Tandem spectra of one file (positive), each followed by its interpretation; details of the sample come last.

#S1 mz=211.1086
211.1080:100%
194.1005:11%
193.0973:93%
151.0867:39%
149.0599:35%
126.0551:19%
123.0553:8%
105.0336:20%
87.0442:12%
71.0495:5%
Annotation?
Likely formula C10H14N2O3 ([M+H]+, ion C10H15N2O3+). Estimated probability 0.83. It comes off at 24 s.
Fragment ions: 211.1080 precursor; 193.0973 C10H13N2O2+ (H2O lost); 151.0867 C8H11N2O+ (C2H4O2 lost); 149.0599 C9H9O2+ (CH6N2O lost); 126.0551 C6H8NO2+ (C4H7NO lost); 123.0553 C6H7N2O+ (C4H8O2 lost); 105.0336 C7H5O+; 87.0442 C4H7O2+; 71.0495 C4H7O+

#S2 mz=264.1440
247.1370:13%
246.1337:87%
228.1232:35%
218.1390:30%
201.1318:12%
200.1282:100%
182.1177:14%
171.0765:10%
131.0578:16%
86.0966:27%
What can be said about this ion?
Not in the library, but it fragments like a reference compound (CC(C)(C)C(N)C(=O)OCC(=O)C(O)C(O)C(O)CO) offset by -30.0106 = -CH2O. So [M+H]+ of C11H21NO6. The scaffold is a hypothesis. It comes off at 24 s.
Fragment ions: 246.1337 C11H20NO5+ (H2O lost); 228.1232 C11H18NO4+ (2 H2O lost); 218.1390 C10H20NO4+ (CH2O2 lost); 200.1282 C10H18NO3+ (CH2O2 + H2O lost); 182.1177 C10H16NO2+ (CH6O4 lost); 86.0966 C5H12N+

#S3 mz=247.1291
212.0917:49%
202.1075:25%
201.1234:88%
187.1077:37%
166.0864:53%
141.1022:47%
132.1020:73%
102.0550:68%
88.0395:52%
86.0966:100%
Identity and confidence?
Level 3: C10H18N2O5 | [M+H]+ | aspartylleucine or isomer | C(N)(CC(=O)O)C(=O)NC(CC(C)C)C(=O)O. Compound class: Carboxylic acids and derivatives. It comes off at 36 s.
Fragment ions: 212.0917 C10H14NO4+ (H2O + NH3 lost); 201.1234 C9H17N2O3+ (CH2O2 lost); 187.1077 C8H15N2O3+ (C2H4O2 lost); 166.0864 C9H12NO2+ (CH7NO3 lost); 141.1022 C7H13N2O+; 132.1020 C6H14NO2+; 88.0395 C3H6NO2+; 86.0966 C5H12N+

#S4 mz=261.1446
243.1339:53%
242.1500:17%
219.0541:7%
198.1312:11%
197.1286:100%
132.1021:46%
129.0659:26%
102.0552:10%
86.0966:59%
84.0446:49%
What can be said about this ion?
Likely formula C11H20N2O5 ([M+H]+, ion C11H21N2O5+). Class: Carboxylic acids and derivatives. Estimated probability 0.98. It comes off at 38 s.
Structure candidates for C11H20N2O5 [M+H]+, most likely first: glutamylisoleucine, CCC(C)C(NC(=O)C(N)CCC(=O)O)C(=O)O, p=43%; Glu-Leu, CC(C)CC(NC(=O)C(N)CCC(=O)O)C(=O)O, p=3%; gamma-Glu-Ile, CCC(C)C(NC(=O)CCC(N)C(=O)O)C(=O)O, p=3%; none of these, p=51%
Fragment ions: 243.1339 C11H19N2O4+ (H2O lost); 197.1286 C10H17N2O2+ (CH2O2 + H2O lost); 132.1021 C6H14NO2+; 129.0659 C5H9N2O2+; 102.0552 C4H8NO2+; 86.0966 C5H12N+; 84.0446 C4H6NO+

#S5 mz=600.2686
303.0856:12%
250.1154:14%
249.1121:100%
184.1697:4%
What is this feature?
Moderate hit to Lyoniresinol 9'-glucoside, COc1cc(C2c3c(cc(OC)c(O)c3OC)CC(CO)C2COC2OC(CO)C(O)C(O)C2O)cc(OC)c1O; C28H38O13 as [M+NH4]+. The formula is firmer than the structure. Alternative with the same formula: COc1cc(C2c3cc(OC)c(OC4OC(CO)C(O)C(O)C4O)c(OC)c3CC(CO)C2CO)cc(OC)c1O. (Lignans, neolignans and related compounds / Lignan glycosides). It comes off at 110 s.
Fragment ions: 249.1121 C14H17O4+

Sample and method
Organism or sample type: Homo sapiens
Instrument: Q Exactive
This injection: time: day 5; material: arm skin swab; extract: ethanol-water (9:1); method: C18 reverse phase, positive ESI, Q Exactive
MassIVE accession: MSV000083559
